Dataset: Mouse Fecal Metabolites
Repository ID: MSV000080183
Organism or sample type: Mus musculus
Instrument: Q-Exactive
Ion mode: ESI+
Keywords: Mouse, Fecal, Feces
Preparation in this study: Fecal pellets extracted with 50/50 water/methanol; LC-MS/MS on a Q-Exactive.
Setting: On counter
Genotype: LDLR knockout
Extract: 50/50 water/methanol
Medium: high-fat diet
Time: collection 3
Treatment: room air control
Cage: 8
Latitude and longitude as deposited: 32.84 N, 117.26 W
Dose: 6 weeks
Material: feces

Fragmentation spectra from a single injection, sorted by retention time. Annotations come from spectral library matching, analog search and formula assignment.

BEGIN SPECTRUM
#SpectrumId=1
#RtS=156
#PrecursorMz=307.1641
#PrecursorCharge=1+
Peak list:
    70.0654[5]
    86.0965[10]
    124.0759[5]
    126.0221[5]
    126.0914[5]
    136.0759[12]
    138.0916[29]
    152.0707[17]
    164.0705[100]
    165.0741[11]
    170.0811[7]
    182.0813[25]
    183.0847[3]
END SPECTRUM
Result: Composition C16H23N2O4+; not identified further. Estimated probability 0.99.
Peak formulas, by exact mass: 182.0813 C9H12NO3+; 170.0811 C8H12NO3+; 164.0705 C9H10NO2+; 152.0707 C8H10NO2+; 138.0916 C8H12NO+; 136.0759 C8H10NO+; 126.0914 C7H12NO+; 124.0759 C7H10NO+; 86.0965 C5H12N+; 70.0654 C4H8N+

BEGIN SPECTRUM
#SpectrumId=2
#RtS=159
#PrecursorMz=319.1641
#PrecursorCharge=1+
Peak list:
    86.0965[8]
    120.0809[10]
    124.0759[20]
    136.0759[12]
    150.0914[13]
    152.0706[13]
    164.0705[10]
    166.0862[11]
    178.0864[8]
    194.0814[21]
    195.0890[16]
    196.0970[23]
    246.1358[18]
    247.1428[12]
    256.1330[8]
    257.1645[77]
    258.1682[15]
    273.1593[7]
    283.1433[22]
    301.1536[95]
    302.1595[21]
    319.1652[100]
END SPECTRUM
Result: C17H23N2O4+; most likely C17H22N2O4 as [M+H]+. No structure assigned. Estimated probability 0.93.
Peak formulas, by exact mass: 319.1652 C17H23N2O4+ (precursor); 301.1536 C17H21N2O3+; 283.1433 C17H19N2O2+; 273.1593 C16H21N2O2+; 257.1645 C16H21N2O+; 256.1330 C16H18NO2+; 247.1428 C14H19N2O2+; 246.1358 C14H18N2O2+•; 196.0970 C10H14NO3+; 195.0890 C10H13NO3+•; 194.0814 C10H12NO3+; 178.0864 C10H12NO2+; 166.0862 C9H12NO2+; 164.0705 C9H10NO2+; 152.0706 C8H10NO2+; 150.0914 C9H12NO+; 136.0759 C8H10NO+; 124.0759 C7H10NO+; 120.0809 C8H10N+; 86.0965 C5H12N+

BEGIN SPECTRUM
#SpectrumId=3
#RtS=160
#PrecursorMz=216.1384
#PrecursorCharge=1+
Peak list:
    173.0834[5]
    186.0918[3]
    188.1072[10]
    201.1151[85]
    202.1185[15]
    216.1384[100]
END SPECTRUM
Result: Composition C14H18NO+; not identified further. Estimated probability 1.00.
Peak formulas, by exact mass: 216.1384 C14H18NO+ (precursor); 201.1151 C13H15NO+•; 188.1072 C12H14NO+

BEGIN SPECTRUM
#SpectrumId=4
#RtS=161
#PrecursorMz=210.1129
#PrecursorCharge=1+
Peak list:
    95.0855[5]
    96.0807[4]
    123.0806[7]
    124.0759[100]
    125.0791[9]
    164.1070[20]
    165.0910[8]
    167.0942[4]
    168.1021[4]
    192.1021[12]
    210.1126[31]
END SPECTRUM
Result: Composition C11H16NO3+; not identified further. Estimated probability 1.00.
Peak formulas, by exact mass: 210.1126 C11H16NO3+ (precursor); 192.1021 C11H14NO2+; 168.1021 C9H14NO2+; 165.0910 C10H13O2+; 164.1070 C10H14NO+; 124.0759 C7H10NO+; 123.0806 C8H11O+; 96.0807 C6H10N+; 95.0855 C7H11+

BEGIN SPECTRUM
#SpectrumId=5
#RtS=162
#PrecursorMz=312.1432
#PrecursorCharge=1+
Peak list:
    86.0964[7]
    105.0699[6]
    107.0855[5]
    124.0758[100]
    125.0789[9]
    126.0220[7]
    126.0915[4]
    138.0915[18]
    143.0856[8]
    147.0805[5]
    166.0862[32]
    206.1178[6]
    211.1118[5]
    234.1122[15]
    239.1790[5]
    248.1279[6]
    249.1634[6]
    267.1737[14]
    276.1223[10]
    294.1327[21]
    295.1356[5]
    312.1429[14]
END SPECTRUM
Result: Best ion formula, uncertain: C15H22NO6+. Estimated probability 0.87.
Chance of each structure for C15H21NO6 [M+H]+: Domoic acid, CC(=CC=CC(C)C(=O)O)C1CNC(C(=O)O)C1CC(=O)O, p=0.22; not listed, p=0.78
Peak formulas, by exact mass: 312.1429 C15H22NO6+ (precursor); 294.1327 C15H20NO5+; 276.1223 C15H18NO4+; 248.1279 C14H18NO3+; 234.1122 C13H16NO3+; 206.1178 C12H16NO2+; 166.0862 C9H12NO2+; 147.0805 C10H11O+; 143.0856 C11H11+; 138.0915 C8H12NO+; 126.0915 C7H12NO+; 124.0758 C7H10NO+; 107.0855 C8H11+; 105.0699 C8H9+; 86.0964 C5H12N+

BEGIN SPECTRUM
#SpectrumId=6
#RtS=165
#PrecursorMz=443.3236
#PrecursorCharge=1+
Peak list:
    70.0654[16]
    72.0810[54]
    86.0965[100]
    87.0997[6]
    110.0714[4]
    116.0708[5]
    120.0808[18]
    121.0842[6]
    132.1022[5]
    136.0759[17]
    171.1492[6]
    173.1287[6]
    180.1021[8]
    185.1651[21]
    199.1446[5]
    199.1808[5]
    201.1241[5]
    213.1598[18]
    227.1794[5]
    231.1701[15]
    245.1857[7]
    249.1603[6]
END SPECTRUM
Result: C22H43N4O5+; most likely C22H42N4O5 as [M+H]+. No structure assigned. Estimated probability 0.98.
Peak formulas, by exact mass: 245.1857 C12H25N2O3+; 231.1701 C11H23N2O3+; 227.1794 C17H23+; 213.1598 C11H21N2O2+; 201.1241 C9H17N2O3+; 199.1808 C11H23N2O+; 199.1446 C10H19N2O2+; 185.1651 C10H21N2O+; 180.1021 C10H14NO2+; 173.1287 C8H17N2O2+; 171.1492 C9H19N2O+; 136.0759 C8H10NO+; 132.1022 C6H14NO2+; 120.0808 C8H10N+; 116.0708 C5H10NO2+; 110.0714 C5H8N3+; 86.0965 C5H12N+; 72.0810 C4H10N+; 70.0654 C4H8N+

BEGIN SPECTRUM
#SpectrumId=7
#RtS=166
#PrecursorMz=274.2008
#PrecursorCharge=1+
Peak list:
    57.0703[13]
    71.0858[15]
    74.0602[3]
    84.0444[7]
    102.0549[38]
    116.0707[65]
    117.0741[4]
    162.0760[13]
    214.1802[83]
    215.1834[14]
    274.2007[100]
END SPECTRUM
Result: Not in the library, but it fragments like a known compound (CCCCCCCCNC(CC(=O)O)C(=O)O) offset by +28.0313 = +C2H4. So [M+H]+ of C14H27NO4. Treat the relationship as a lead only.
Peak formulas, by exact mass: 274.2007 C14H28NO4+ (precursor); 214.1802 C12H24NO2+; 162.0760 C6H12NO4+; 116.0707 C5H10NO2+; 102.0549 C4H8NO2+; 84.0444 C4H6NO+; 71.0858 C5H11+; 57.0703 C4H9+

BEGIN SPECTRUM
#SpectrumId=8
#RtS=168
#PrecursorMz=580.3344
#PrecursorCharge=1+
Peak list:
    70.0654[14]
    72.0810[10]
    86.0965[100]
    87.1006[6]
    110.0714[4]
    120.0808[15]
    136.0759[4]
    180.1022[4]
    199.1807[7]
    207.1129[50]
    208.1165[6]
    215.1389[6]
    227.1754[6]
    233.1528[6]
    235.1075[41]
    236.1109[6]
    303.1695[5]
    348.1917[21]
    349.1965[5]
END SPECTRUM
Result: C28H46N5O8+; most likely C28H45N5O8 as [M+H]+. No structure assigned. Estimated probability 0.95.
Peak formulas, by exact mass: 348.1917 C18H26N3O4+; 303.1695 C17H23N2O3+; 235.1075 C12H15N2O3+; 233.1528 C15H21O2+; 227.1754 C12H23N2O2+; 215.1389 C10H19N2O3+; 207.1129 C11H15N2O2+; 199.1807 C11H23N2O+; 136.0759 C8H10NO+; 120.0808 C8H10N+; 86.0965 C5H12N+; 72.0810 C4H10N+; 70.0654 C4H8N+

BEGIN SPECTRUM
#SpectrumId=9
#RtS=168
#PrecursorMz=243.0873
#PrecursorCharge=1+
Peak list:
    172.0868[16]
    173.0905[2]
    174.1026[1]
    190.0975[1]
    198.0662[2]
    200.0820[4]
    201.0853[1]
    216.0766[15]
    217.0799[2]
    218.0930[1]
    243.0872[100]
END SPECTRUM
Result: Level 2: lumichrome | C12H10N4O2 | [M+H]+ | Cc1cc2nc3[nH]c(=O)[nH]c(=O)c3nc2cc1C.
Peak formulas, by exact mass: 243.0872 C12H11N4O2+ (precursor); 216.0766 C11H10N3O2+; 200.0820 C11H10N3O+; 198.0662 C11H8N3O+; 172.0868 C10H10N3+

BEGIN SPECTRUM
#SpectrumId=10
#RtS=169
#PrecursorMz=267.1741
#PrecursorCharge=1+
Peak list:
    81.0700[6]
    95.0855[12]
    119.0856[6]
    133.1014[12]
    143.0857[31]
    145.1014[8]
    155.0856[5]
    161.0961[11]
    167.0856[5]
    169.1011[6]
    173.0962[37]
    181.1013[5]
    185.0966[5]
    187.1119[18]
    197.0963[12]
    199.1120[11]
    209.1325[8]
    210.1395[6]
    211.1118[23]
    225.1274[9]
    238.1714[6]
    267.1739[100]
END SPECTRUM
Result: Composition C19H23O+; not identified further. Estimated probability 0.99.
Peak formulas, by exact mass: 267.1739 C19H23O+ (precursor); 238.1714 C18H22+•; 225.1274 C16H17O+; 211.1118 C15H15O+; 210.1395 C16H18+•; 209.1325 C16H17+; 199.1120 C14H15O+; 197.0963 C14H13O+; 187.1119 C13H15O+; 185.0966 C13H13O+; 181.1013 C14H13+; 173.0962 C12H13O+; 169.1011 C13H13+; 167.0856 C13H11+; 161.0961 C11H13O+; 155.0856 C12H11+; 145.1014 C11H13+; 143.0857 C11H11+; 133.1014 C10H13+; 119.0856 C9H11+; 95.0855 C7H11+; 81.0700 C6H9+

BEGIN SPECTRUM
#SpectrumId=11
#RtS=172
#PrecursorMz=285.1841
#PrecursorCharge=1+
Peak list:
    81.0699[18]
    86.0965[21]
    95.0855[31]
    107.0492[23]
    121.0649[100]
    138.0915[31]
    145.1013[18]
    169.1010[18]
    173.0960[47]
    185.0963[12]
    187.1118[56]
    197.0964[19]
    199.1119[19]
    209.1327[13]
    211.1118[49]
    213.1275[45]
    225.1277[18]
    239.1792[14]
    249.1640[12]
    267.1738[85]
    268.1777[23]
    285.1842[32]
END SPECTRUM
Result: Level 4: C19H25O2+.
Peak formulas, by exact mass: 285.1842 C19H25O2+ (precursor); 267.1738 C19H23O+; 249.1640 C19H21+; 239.1792 C18H23+; 225.1277 C16H17O+; 213.1275 C15H17O+; 211.1118 C15H15O+; 209.1327 C16H17+; 199.1119 C14H15O+; 197.0964 C14H13O+; 187.1118 C13H15O+; 185.0963 C13H13O+; 173.0960 C12H13O+; 169.1010 C13H13+; 145.1013 C11H13+; 121.0649 C8H9O+; 107.0492 C7H7O+; 95.0855 C7H11+; 81.0699 C6H9+

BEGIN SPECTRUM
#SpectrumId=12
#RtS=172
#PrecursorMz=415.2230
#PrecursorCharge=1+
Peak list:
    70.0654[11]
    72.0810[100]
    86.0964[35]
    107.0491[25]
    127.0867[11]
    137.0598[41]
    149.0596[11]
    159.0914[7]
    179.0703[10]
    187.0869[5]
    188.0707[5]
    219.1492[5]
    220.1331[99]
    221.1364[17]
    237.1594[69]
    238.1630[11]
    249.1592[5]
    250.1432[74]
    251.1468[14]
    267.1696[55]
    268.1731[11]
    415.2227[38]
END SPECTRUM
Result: C23H31N2O5+; most likely C23H30N2O5 as [M+H]+. No structure assigned. Estimated probability 0.99.
Chance of each structure for C23H30N2O5 [M+H]+: COc1cc(CCC(=O)NCCCCNC(=O)CCc2ccc(O)cc2)ccc1O (in silico), p=0.21; not listed, p=0.79
Peak formulas, by exact mass: 415.2227 C23H31N2O5+ (precursor); 267.1696 C14H23N2O3+; 250.1432 C14H20NO3+; 249.1592 C14H21N2O2+; 237.1594 C13H21N2O2+; 220.1331 C13H18NO2+; 219.1492 C13H19N2O+; 188.0707 C11H10NO2+; 187.0869 C11H11N2O+; 179.0703 C10H11O3+; 159.0914 C10H11N2+; 149.0596 C9H9O2+; 137.0598 C8H9O2+; 127.0867 C6H11N2O+; 107.0491 C7H7O+; 86.0964 C5H12N+; 72.0810 C4H10N+; 70.0654 C4H8N+

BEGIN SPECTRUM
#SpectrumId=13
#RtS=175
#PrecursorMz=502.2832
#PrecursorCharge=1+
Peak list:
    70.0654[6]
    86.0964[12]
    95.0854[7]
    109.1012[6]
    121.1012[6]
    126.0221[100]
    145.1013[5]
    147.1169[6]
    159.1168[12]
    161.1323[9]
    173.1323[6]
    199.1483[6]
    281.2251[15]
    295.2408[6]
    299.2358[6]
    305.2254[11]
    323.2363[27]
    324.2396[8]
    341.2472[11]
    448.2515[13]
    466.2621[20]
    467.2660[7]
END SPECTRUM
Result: C25H44NO7S+; most likely C25H43NO7S as [M+H]+. No structure assigned. Estimated probability 0.98.
Chance of each structure for C25H43NO7S [M+H]+: CC(CC(=O)NCCS(=O)(=O)O)C1CCC2C3C(O)C(O)C4CC(O)CCC4(C)C3CCC12C (in silico), p=0.13; CC(CC(=O)NCCS(=O)(=O)O)C1CCC2C3C(O)CC4CC(O)CCC4(C)C3CC(O)C12C, p=0.06; CC12CCC(O)CC1CC(O)C1C2CCC2(C)C(C(CO)CC(=O)NCCS(=O)(=O)O)CCC12 (in silico), p=0.03; not listed, p=0.78
Peak formulas, by exact mass: 466.2621 C25H40NO5S+; 448.2515 C25H38NO4S+; 341.2472 C23H33O2+; 323.2363 C23H31O+; 305.2254 C23H29+; 299.2358 C21H31O+; 295.2408 C22H31+; 199.1483 C15H19+; 173.1323 C13H17+; 161.1323 C12H17+; 159.1168 C12H15+; 147.1169 C11H15+; 145.1013 C11H13+; 126.0221 C2H8NO3S+; 121.1012 C9H13+; 109.1012 C8H13+; 95.0854 C7H11+; 86.0964 C5H12N+; 70.0654 C4H8N+

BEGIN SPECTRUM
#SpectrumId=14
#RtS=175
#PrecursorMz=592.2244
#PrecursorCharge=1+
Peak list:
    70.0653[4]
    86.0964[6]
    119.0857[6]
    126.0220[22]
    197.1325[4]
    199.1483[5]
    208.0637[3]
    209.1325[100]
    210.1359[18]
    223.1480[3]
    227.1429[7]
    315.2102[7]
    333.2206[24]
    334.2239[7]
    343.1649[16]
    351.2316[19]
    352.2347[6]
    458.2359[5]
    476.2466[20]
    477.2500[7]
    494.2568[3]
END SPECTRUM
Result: Composition C26H42NO10S2+; not identified further. Estimated probability 0.90.
Peak formulas, by exact mass: 476.2466 C22H38NO10+; 351.2316 C24H31O2+; 333.2206 C24H29O+; 315.2102 C24H27+; 227.1429 C16H19O+; 209.1325 C16H17+; 199.1483 C15H19+; 126.0220 C2H8NO3S+; 119.0857 C9H11+; 86.0964 C5H12N+

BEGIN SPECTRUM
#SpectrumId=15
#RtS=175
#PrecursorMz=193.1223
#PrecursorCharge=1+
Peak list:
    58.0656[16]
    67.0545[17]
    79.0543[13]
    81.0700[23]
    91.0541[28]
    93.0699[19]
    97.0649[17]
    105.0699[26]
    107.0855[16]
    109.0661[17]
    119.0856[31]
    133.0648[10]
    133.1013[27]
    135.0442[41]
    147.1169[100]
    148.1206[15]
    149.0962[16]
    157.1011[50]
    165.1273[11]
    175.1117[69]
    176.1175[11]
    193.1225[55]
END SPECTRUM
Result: Composition C12H17O2+; not identified further. Possibly formed in the source. Estimated probability 1.00.
Peak formulas, by exact mass: 193.1225 C12H17O2+ (precursor); 175.1117 C12H15O+; 165.1273 C11H17O+; 157.1011 C12H13+; 149.0962 C10H13O+; 147.1169 C11H15+; 135.0442 C8H7O2+; 133.1013 C10H13+; 133.0648 C9H9O+; 119.0856 C9H11+; 107.0855 C8H11+; 105.0699 C8H9+; 97.0649 C6H9O+; 93.0699 C7H9+; 91.0541 C7H7+; 81.0700 C6H9+; 79.0543 C6H7+; 67.0545 C5H7+

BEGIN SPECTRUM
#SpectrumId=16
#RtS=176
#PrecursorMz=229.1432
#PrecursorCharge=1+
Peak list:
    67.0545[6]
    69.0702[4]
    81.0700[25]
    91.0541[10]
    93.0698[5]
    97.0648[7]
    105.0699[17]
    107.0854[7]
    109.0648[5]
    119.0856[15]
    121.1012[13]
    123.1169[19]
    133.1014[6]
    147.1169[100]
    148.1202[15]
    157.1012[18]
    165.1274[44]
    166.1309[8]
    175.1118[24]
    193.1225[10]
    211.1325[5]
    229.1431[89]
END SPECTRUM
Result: Composition C12H21O4+; not identified further. Estimated probability 1.00.
Peak formulas, by exact mass: 229.1431 C12H21O4+ (precursor); 211.1325 C12H19O3+; 193.1225 C12H17O2+; 175.1118 C12H15O+; 165.1274 C11H17O+; 157.1012 C12H13+; 147.1169 C11H15+; 133.1014 C10H13+; 123.1169 C9H15+; 121.1012 C9H13+; 119.0856 C9H11+; 109.0648 C7H9O+; 107.0854 C8H11+; 105.0699 C8H9+; 97.0648 C6H9O+; 93.0698 C7H9+; 91.0541 C7H7+; 81.0700 C6H9+; 69.0702 C5H9+; 67.0545 C5H7+

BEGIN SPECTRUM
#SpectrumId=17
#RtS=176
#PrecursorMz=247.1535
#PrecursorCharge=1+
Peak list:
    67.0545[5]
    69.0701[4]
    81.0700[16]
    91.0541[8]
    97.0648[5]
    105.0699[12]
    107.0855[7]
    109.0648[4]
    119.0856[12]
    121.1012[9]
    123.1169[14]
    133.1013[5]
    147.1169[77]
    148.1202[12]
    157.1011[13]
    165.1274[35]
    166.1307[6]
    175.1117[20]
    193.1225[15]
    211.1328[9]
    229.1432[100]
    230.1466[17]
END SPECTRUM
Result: C12H23O5+; most likely C12H22O5 as [M+H]+. No structure assigned. Estimated probability 0.99.
Chance of each structure for C12H22O5 [M+H]+: 3-hydroxydodecanedioic acid, O=C(O)CCCCCCCCC(O)CC(=O)O, p=0.30; 6-hydroxydodecanedioic acid, O=C(O)CCCCCC(O)CCCCC(=O)O, p=0.08; 5-hydroxydodecanedioic acid, O=C(O)CCCCCCC(O)CCCC(=O)O, p=0.05; not listed, p=0.57
Peak formulas, by exact mass: 229.1432 C12H21O4+; 211.1328 C12H19O3+; 193.1225 C12H17O2+; 175.1117 C12H15O+; 165.1274 C11H17O+; 157.1011 C12H13+; 147.1169 C11H15+; 133.1013 C10H13+; 123.1169 C9H15+; 121.1012 C9H13+; 119.0856 C9H11+; 107.0855 C8H11+; 105.0699 C8H9+; 97.0648 C6H9O+; 91.0541 C7H7+; 81.0700 C6H9+; 69.0701 C5H9+; 67.0545 C5H7+

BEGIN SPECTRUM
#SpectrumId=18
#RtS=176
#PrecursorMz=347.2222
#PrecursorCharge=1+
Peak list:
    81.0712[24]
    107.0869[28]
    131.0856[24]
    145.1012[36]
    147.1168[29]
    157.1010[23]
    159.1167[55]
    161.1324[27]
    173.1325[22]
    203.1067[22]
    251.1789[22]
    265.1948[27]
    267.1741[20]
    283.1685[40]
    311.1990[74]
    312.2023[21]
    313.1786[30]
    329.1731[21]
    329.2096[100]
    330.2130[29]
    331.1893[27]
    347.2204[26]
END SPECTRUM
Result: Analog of Digitoxigenin (CC12CCC(O)CC1CCC1C2CCC2(C)C(C3=CC(=O)OC3)CCC12O); mass difference -28.0313, -C2H4. Likely C21H30O4, observed as [M+H]+. The scaffold is a hypothesis.
Peak formulas, by exact mass: 347.2204 C21H31O4+ (precursor); 329.2096 C21H29O3+; 311.1990 C21H27O2+; 265.1948 C20H25+; 251.1789 C19H23+; 203.1067 C13H15O2+; 173.1325 C13H17+; 161.1324 C12H17+; 159.1167 C12H15+; 157.1010 C12H13+; 147.1168 C11H15+; 145.1012 C11H13+; 131.0856 C10H11+

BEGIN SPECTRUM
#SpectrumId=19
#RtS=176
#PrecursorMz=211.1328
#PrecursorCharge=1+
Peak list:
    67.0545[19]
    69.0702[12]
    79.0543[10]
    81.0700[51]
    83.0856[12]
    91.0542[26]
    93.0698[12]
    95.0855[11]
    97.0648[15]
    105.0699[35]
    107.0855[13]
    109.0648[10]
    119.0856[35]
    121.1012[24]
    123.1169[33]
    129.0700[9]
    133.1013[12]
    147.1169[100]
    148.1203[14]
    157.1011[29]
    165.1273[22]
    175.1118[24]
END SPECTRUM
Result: Composition C12H19O3+; not identified further. Possibly formed in the source. Estimated probability 1.00.
Peak formulas, by exact mass: 175.1118 C12H15O+; 165.1273 C11H17O+; 157.1011 C12H13+; 147.1169 C11H15+; 133.1013 C10H13+; 129.0700 C10H9+; 123.1169 C9H15+; 121.1012 C9H13+; 119.0856 C9H11+; 109.0648 C7H9O+; 107.0855 C8H11+; 105.0699 C8H9+; 97.0648 C6H9O+; 95.0855 C7H11+; 93.0698 C7H9+; 91.0542 C7H7+; 83.0856 C6H11+; 81.0700 C6H9+; 79.0543 C6H7+; 69.0702 C5H9+; 67.0545 C5H7+

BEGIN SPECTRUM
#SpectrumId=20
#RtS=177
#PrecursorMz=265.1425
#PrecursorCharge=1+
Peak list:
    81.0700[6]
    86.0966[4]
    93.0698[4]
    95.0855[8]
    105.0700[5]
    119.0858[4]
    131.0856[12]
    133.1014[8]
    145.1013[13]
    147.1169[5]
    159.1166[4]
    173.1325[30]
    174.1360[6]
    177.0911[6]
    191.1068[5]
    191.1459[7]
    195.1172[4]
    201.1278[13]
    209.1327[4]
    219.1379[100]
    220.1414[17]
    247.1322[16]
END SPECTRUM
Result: C15H21O4+; most likely C15H20O4 as [M+H]+. No structure assigned. Estimated probability 0.98.
Chance of each structure for C15H20O4 [M+H]+: C=C1C(=O)OCC1CC=C(C)CC1CC(C)C(=O)O1, p=0.22; coriolopsin B, CC1(C)CC2=C(C(=O)O)C3CCC(C)(OC3=O)C2C1, p=0.03; not listed, p=0.75
Peak formulas, by exact mass: 247.1322 C15H19O3+; 219.1379 C14H19O2+; 201.1278 C14H17O+; 191.1068 C12H15O2+; 177.0911 C11H13O2+; 173.1325 C13H17+; 159.1166 C12H15+; 147.1169 C11H15+; 145.1013 C11H13+; 133.1014 C10H13+; 131.0856 C10H11+; 105.0700 C8H9+; 95.0855 C7H11+; 81.0700 C6H9+

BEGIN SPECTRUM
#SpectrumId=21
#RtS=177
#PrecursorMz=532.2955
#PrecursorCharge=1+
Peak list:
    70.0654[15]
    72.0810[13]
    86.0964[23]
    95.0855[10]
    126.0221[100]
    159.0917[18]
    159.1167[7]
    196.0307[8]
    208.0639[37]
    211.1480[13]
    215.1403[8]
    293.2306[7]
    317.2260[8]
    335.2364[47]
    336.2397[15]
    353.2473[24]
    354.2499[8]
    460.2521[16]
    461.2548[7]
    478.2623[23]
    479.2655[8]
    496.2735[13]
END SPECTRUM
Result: C26H46NO8S+; most likely C26H45NO8S as [M+H]+. No structure assigned. Class: Steroids and steroid derivatives. Estimated probability 0.96.
Chance of each structure for C26H45NO8S [M+H]+: CC(CCC(=O)NCCS(=O)(=O)O)C1CCC2(O)C3C(O)CC4CC(O)CC(O)C4(C)C3CCC12C, p=0.04; CC(CCC(=O)NCCS(=O)(=O)O)C1CCC2C3C(O)C(O)C4CC(O)CCC4(C)C3CC(O)C12C (in silico), p=0.03; CC(CCC(=O)NCCS(=O)(=O)O)C1C(O)CC2C3C(O)C(O)C4CC(O)CCC4(C)C3CCC21C (in silico), p=0.03; not listed, p=0.90
Peak formulas, by exact mass: 496.2735 C26H42NO6S+; 478.2623 C26H40NO5S+; 460.2521 C26H38NO4S+; 353.2473 C24H33O2+; 335.2364 C24H31O+; 317.2260 C24H29+; 211.1480 C16H19+; 208.0639 C7H14NO4S+; 159.1167 C12H15+; 126.0221 C2H8NO3S+; 95.0855 C7H11+; 86.0964 C5H12N+; 72.0810 C4H10N+; 70.0654 C4H8N+

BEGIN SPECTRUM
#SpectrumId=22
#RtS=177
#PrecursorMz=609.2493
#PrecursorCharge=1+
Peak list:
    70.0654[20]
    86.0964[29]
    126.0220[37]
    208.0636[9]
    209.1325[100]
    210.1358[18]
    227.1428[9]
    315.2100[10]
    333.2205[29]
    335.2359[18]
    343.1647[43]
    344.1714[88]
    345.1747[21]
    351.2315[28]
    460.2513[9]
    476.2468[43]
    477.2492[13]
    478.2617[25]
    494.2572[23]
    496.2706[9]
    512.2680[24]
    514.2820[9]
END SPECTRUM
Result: C26H45N2O10S2+; most likely C26H41NO10S2 as [M+NH4]+. No structure assigned. Estimated probability 0.93.
Peak formulas, by exact mass: 514.2820 C26H44NO7S+; 512.2680 C26H42NO7S+; 478.2617 C22H40NO10+; 460.2513 C22H38NO9+; 227.1428 C16H19O+; 208.0636 C7H14NO4S+; 126.0220 C2H8NO3S+; 86.0964 C5H12N+; 70.0654 C4H8N+

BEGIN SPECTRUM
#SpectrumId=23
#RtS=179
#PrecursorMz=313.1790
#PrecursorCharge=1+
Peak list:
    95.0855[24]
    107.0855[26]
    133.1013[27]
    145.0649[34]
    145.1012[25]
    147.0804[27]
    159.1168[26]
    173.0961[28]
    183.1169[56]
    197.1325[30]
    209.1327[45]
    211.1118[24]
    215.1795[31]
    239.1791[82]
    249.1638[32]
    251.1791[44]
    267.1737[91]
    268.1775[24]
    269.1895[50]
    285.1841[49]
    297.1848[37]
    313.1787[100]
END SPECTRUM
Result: The ion is best explained as C20H25O3+. May be an in-source fragment of 18.
Peak formulas, by exact mass: 313.1787 C20H25O3+ (precursor); 285.1841 C19H25O2+; 269.1895 C19H25O+; 267.1737 C19H23O+; 251.1791 C19H23+; 249.1638 C19H21+; 239.1791 C18H23+; 215.1795 C16H23+; 211.1118 C15H15O+; 209.1327 C16H17+; 197.1325 C15H17+; 183.1169 C14H15+; 173.0961 C12H13O+; 159.1168 C12H15+; 147.0804 C10H11O+; 145.1012 C11H13+; 145.0649 C10H9O+; 133.1013 C10H13+; 107.0855 C8H11+; 95.0855 C7H11+

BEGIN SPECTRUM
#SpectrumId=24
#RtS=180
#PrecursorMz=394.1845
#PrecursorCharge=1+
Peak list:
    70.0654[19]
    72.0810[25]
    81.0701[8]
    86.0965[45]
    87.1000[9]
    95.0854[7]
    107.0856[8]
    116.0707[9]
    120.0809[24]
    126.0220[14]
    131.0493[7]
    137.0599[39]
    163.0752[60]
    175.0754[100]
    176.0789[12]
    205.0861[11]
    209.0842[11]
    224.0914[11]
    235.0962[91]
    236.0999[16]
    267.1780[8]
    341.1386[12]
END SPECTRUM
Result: Composition C20H28NO7+; not identified further. Estimated probability 0.99.
Peak formulas, by exact mass: 341.1386 C20H21O5+; 235.0962 C13H15O4+; 224.0914 C11H14NO4+; 209.0842 C14H11NO+•; 205.0861 C12H13O3+; 175.0754 C11H11O2+; 163.0752 C10H11O2+; 137.0599 C8H9O2+; 131.0493 C9H7O+; 107.0856 C8H11+; 95.0854 C7H11+; 81.0701 C6H9+

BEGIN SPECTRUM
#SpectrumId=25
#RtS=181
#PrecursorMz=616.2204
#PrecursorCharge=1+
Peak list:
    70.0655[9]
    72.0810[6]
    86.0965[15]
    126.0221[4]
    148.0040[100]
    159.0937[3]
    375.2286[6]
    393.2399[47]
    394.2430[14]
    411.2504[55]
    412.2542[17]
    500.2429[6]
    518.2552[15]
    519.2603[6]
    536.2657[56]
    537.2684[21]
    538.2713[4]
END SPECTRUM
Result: C26H43NNaO10S2+; most likely C26H43NO10S2 as [M+Na]+. No structure assigned. Class: Steroids and steroid derivatives. Estimated probability 0.99.
Chance of each structure for C26H43NO10S2 [M+Na]+: CC(CCC(=O)NCCS(=O)(=O)O)C1CCC2C3C(=O)CC4CC(OS(=O)(=O)O)CCC4(C)C3CC(O)C12C (in silico), p=0.07; CC(CCC(=O)NCCS(=O)(=O)O)C1CCC2C3C(OS(=O)(=O)O)CC4CC(=O)CCC4(C)C3CC(O)C12C (in silico), p=0.04; not listed, p=0.89
Peak formulas, by exact mass: 536.2657 C26H43NNaO7S+; 518.2552 C26H41NNaO6S+; 411.2504 C24H36NaO4+; 126.0221 C2H8NO3S+; 86.0965 C5H12N+; 72.0810 C4H10N+; 70.0655 C4H8N+
